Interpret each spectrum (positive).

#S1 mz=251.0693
98.9840 4
145.0280 5 C9H5O2+
167.0853 63 C13H11+ (C3O3 lost)
178.0774 5
179.0852 23 C14H11+ (C2O3 lost)
195.0801 83 C14H11O+ (C2O2 lost)
195.1010 6
195.1163 5
205.0646 7 C15H9O+ (CH2O2 lost)
209.1321 5
223.0749 100 C15H11O2+ (CO lost)
233.0592 15 C16H9O2+ (H2O lost)
233.1897 5
251.0699 5 precursor
Identity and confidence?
Ion C16H11O3+, likely [M+H]+ of C16H10O3; structure open. (p = 0.95). Elutes at 1099 s.

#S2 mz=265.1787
95.0854 14 C7H11+
105.0698 15 C8H9+
119.0853 100 C9H11+
129.0696 29 C10H9+
149.0959 15 C10H13O+
173.0594 62
201.1635 14 C15H21+ (CH2O2 + H2O lost)
205.1582 23 C14H21O+ (C2H4O2 lost)
219.1738 42 C15H23O+ (CH2O2 lost)
229.1582 13 C16H21O+ (2 H2O lost)
233.1528 16 C15H21O2+ (CH4O lost)
247.1113 17
247.1688 43 C16H23O2+ (H2O lost)
265.1783 96 precursor
Annotation?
The ion is C16H25O3+. (p = 0.99). Elutes at 1088 s.

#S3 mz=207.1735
83.0854 8 C6H11+
95.0855 9 C7H11+
109.1011 9 C8H13+ (C6H10O lost)
121.0647 13 C8H9O+ (C6H14 lost)
123.0803 8 C8H11O+ (C6H12 lost)
123.1167 11 C9H15+ (C5H8O lost)
133.1009 11 C10H13+ (C4H10O lost)
147.1165 10 C11H15+ (C3H8O lost)
149.0960 17 C10H13O+ (C4H10 lost)
149.1322 11 C11H17+ (C3H6O lost)
151.1115 16 C10H15O+ (C4H8 lost)
165.1273 14 C11H17O+ (C3H6 lost)
189.1633 14 C14H21+ (H2O lost)
207.1740 100 precursor
Best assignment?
The ion is C14H23O+. (p = 1.00). Elutes at 1096 s.

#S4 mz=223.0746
145.0282 6 C9H5O2+ (C6H6 lost)
163.1478 8
165.0695 4
167.0853 100 C13H11+ (C2O2 lost)
177.0694 6 C14H9+ (CH2O2 lost)
177.1633 6
178.0776 5
179.0852 6 C14H11+ (CO2 lost)
181.0643 3
195.0801 90 C14H11O+ (CO lost)
205.0757 6
205.1583 6
223.0747 54 precursor
Annotation?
The ion is C15H11O2+. (p = 1.00). Elutes at 1100 s.

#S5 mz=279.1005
167.0852 14 C13H11+
179.0853 5 C14H11+
195.0801 31 C14H11O+ (C4H4O2 lost)
223.0748 100 C15H11O2+ (C3H4O lost)
233.0591 18 C16H9O2+ (C2H6O lost)
251.0696 30 C16H11O3+ (C2H4 lost)
Annotation?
Ion C18H15O3+, likely [M+H]+ of C18H14O3; structure open. (p = 0.94). Elutes at 1098 s.
Ranked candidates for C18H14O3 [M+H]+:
  2-ethoxy-3-phenylnaphthalene-1,4-dione, CCOC1=C(c2ccccc2)C(=O)c2ccccc2C1=O: 0.34
  2-ethoxy-6-phenylnaphthalene-1,4-dione, CCOC1=CC(=O)c2cc(-c3ccccc3)ccc2C1=O: 0.12
  2-(4-ethoxyphenyl)naphthalene-1,4-dione, CCOc1ccc(C2=CC(=O)c3ccccc3C2=O)cc1: 0.05
  2-ethoxy-5-phenylnaphthalene-1,4-dione, CCOC1=CC(=O)c2c(cccc2-c2ccccc2)C1=O: 0.03
  not listed: 0.46

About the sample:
Acquired on: Q Exactive HF
Study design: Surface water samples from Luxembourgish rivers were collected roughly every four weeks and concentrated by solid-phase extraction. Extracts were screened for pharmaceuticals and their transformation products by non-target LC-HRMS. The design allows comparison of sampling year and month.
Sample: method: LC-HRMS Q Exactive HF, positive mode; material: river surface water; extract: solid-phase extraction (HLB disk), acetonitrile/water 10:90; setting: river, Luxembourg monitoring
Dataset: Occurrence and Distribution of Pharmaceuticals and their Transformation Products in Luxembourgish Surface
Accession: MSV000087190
